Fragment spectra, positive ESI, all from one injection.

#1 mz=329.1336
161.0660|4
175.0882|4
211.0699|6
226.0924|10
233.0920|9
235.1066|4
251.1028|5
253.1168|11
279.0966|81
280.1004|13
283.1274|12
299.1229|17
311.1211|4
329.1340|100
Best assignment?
Likely formula C14H20N2O7 ([M+H]+, ion C14H21N2O7+). Elutes at 2.2 min.
Peak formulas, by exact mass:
- m/z 211.0699 C9H11N2O4+
- m/z 226.0924 C7H16NO7+
- m/z 233.0920 C12H13N2O3+ (C2H8O4 lost)
- m/z 235.1066 C12H15N2O3+ (C2H6O4 lost)
- m/z 251.1028 C12H15N2O4+ (C2H6O3 lost)
- m/z 253.1168 C12H17N2O4+ (C2H4O3 lost)
- m/z 279.0966 C13H15N2O5+ (CH6O2 lost)
- m/z 283.1274 C13H19N2O5+ (CH2O2 lost)
- m/z 299.1229 C13H19N2O6+ (CH2O lost)
- m/z 329.1340 precursor
Ranked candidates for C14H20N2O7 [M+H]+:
- CC=C(NC1=C(OC)C(=NCC(=O)O)CC(O)(CO)C1)C(=O)O 0.21
- COC1=C(NC(C(=O)O)C(C)O)C=C(CO)CC1=NCC(=O)O (in silico) 0.07
- not listed 0.72

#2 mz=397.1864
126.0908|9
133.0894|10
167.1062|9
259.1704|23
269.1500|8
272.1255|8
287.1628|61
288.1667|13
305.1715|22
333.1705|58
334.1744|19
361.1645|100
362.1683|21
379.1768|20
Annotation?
Likely formula C20H28O8 ([M+H]+, ion C20H29O8+). Elutes at 2.7 min.
Peak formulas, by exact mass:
- m/z 167.1062 C10H15O2+
- m/z 259.1704 C17H23O2+
- m/z 287.1628 C18H23O3+
- m/z 333.1705 C19H25O5+ (CH2O2 + H2O lost)
- m/z 361.1645 C20H25O6+ (2 H2O lost)
- m/z 379.1768 C20H27O7+ (H2O lost)

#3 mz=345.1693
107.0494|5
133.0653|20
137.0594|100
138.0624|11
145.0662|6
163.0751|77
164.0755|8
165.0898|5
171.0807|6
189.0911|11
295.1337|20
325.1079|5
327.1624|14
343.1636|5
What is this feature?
Composition C20H25O5+; not identified further. Likely class: Dibenzylbutane lignans. Elutes at 2.7 min.
Peak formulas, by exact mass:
- m/z 107.0494 C7H7O+
- m/z 133.0653 C9H9O+
- m/z 137.0594 C8H9O2+
- m/z 163.0751 C10H11O2+
- m/z 171.0807 C12H11O+
- m/z 189.0911 C12H13O2+
- m/z 295.1337 C19H19O3+ (CH6O2 lost)

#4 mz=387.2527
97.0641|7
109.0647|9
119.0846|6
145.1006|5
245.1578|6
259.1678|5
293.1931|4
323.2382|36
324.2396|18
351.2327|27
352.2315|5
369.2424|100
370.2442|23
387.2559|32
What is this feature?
Composition C24H35O4+; not identified further. Likely class: Steroids and steroid derivatives. Elutes at 3.6 min.
Peak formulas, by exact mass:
- m/z 97.0641 C6H9O+
- m/z 109.0647 C7H9O+
- m/z 119.0846 C9H11+
- m/z 145.1006 C11H13+
- m/z 259.1678 C17H23O2+
- m/z 323.2382 C23H31O+ (CH2O2 + H2O lost)
- m/z 351.2327 C24H31O2+ (2 H2O lost)
- m/z 369.2424 C24H33O3+ (H2O lost)
- m/z 387.2559 precursor

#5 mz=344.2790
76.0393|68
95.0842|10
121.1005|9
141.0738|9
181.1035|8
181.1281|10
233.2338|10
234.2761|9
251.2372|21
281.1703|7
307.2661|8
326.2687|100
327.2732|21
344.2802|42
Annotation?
Composition C19H38NO4+; not identified further. Elutes at 5.3 min.
Peak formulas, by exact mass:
- m/z 76.0393 C2H6NO2+
- m/z 121.1005 C9H13+
- m/z 251.2372 C17H31O+ (C2H7NO3 lost)
- m/z 326.2687 C19H36NO3+ (H2O lost)
- m/z 344.2802 precursor

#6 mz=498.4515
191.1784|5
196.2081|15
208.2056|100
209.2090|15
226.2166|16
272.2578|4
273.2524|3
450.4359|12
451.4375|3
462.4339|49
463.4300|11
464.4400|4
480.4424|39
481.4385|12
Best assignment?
Composition C30H60NO4+; not identified further. Likely class: Organooxygen compounds. Elutes at 8.0 min.
Peak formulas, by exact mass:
- m/z 191.1784 C14H23+
- m/z 208.2056 C14H26N+
- m/z 226.2166 C14H28NO+
- m/z 480.4424 C30H58NO3+ (H2O lost)

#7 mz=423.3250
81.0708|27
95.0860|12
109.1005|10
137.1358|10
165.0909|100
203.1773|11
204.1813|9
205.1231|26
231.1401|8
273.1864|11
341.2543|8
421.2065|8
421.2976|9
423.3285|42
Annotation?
Composition C29H43O2+; not identified further. Likely class: Prenol lipids. Elutes at 8.2 min.
Peak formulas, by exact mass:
- m/z 81.0708 C6H9+
- m/z 95.0860 C7H11+
- m/z 109.1005 C8H13+
- m/z 165.0909 C10H13O2+
- m/z 205.1231 C13H17O2+
- m/z 273.1864 C18H25O2+
- m/z 423.3285 precursor
Ranked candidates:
- Vatiquinone, CC(C)=CCCC(C)=CCCC(C)=CCCC(C)(O)CCC1=C(C)C(=O)C(C)=C(C)C1=O as [M+H-H2O]+ 0.30
- CC(C)=CCCC(C)=CC=CC(C)=CCCC1(C)CCc2c(C)c(O)c(C)c(C)c2O1 as [M+H]+ 0.10
- not listed 0.60

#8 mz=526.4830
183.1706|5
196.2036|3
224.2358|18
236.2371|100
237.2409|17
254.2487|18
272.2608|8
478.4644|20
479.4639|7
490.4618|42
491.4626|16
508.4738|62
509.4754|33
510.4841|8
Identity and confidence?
Composition C32H64NO4+; not identified further. Elutes at 8.6 min.
Peak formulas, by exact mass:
- m/z 224.2358 C15H30N+
- m/z 236.2371 C16H30N+
- m/z 254.2487 C16H32NO+
- m/z 478.4644 C31H60NO2+ (CH4O2 lost)
- m/z 490.4618 C32H60NO2+ (2 H2O lost)
- m/z 508.4738 C32H62NO3+ (H2O lost)

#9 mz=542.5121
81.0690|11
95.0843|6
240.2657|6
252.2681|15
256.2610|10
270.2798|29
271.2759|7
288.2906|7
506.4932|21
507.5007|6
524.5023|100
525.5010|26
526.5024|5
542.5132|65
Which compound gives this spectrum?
Likely formula C33H67NO4 ([M+H]+, ion C33H68NO4+). Likely class: Sphingolipids. Elutes at 8.6 min.
Peak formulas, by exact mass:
- m/z 81.0690 C6H9+
- m/z 252.2681 C17H34N+
- m/z 270.2798 C17H36NO+
- m/z 288.2906 C17H38NO2+
- m/z 506.4932 C33H64NO2+ (2 H2O lost)
- m/z 524.5023 C33H66NO3+ (H2O lost)
- m/z 542.5132 precursor

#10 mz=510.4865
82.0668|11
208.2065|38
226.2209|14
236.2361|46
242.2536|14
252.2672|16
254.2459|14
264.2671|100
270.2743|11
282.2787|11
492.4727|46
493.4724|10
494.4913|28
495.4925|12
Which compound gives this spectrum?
ceramide; Cer 32:1;O2; C32H63NO3; [M+H]+. Elutes at 8.9 min.
Peak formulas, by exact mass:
- m/z 208.2065 C14H26N+
- m/z 236.2361 C16H30N+
- m/z 252.2672 C17H34N+
- m/z 264.2671 C18H34N+
- m/z 282.2787 C18H36NO+

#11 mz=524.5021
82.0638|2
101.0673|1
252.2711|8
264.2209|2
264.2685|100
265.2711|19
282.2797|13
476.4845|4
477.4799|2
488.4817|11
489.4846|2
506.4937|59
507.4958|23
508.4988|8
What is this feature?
[M+H]+ of Cer 18:1;O2/15:0, C33H65NO3 (rule-based lipid annotation). Double-bond positions are not determined. Elutes at 9.1 min.
Peak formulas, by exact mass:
- m/z 264.2685 C18H34N+
- m/z 282.2797 C18H36NO+
- m/z 476.4845 C32H62NO+ (CH4O2 lost)
- m/z 488.4817 C33H62NO+ (2 H2O lost)
- m/z 506.4937 C33H64NO2+ (H2O lost)

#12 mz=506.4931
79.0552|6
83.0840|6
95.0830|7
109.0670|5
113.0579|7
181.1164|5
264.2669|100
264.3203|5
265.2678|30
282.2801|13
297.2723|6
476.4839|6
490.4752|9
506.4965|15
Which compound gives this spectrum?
Composition C33H64NO2+; not identified further. Likely class: Sphingolipids. Possibly formed in the source. Elutes at 9.1 min.
Peak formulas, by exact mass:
- m/z 79.0552 C6H7+
- m/z 264.2669 C18H34N+
- m/z 282.2801 C18H36NO+
- m/z 476.4839 C32H62NO+ (CH2O lost)
- m/z 506.4965 precursor

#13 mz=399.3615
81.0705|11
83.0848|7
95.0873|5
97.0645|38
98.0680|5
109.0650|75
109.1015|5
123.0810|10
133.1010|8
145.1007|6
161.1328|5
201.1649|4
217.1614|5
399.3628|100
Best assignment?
Composition C28H47O+; not identified further. Likely class: Steroids and steroid derivatives. Elutes at 9.2 min.
Peak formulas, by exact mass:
- m/z 81.0705 C6H9+
- m/z 83.0848 C6H11+
- m/z 97.0645 C6H9O+
- m/z 109.0650 C7H9O+
- m/z 109.1015 C8H13+
- m/z 123.0810 C8H11O+
- m/z 133.1010 C10H13+
- m/z 145.1007 C11H13+
- m/z 161.1328 C12H17+
- m/z 201.1649 C15H21+
- m/z 399.3628 precursor

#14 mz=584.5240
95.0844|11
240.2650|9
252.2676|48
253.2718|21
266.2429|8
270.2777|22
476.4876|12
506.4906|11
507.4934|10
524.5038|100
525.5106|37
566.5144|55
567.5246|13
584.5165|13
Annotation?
Likely formula C35H69NO5 ([M+H]+, ion C35H70NO5+). Elutes at 9.2 min.
Peak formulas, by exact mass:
- m/z 95.0844 C7H11+
- m/z 252.2676 C17H34N+
- m/z 270.2777 C17H36NO+
- m/z 506.4906 C33H64NO2+ (C2H6O3 lost)
- m/z 524.5038 C33H66NO3+ (C2H4O2 lost)
- m/z 566.5144 C35H68NO4+ (H2O lost)

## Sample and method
Source: Homo sapiens
Instrument: maXis
Study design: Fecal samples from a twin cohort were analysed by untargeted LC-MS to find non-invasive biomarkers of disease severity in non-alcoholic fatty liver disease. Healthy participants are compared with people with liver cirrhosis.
Clinical group: healthy
Material: feces
Extract: methanol-water (1:1)
Method: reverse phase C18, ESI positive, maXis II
Title: twin study
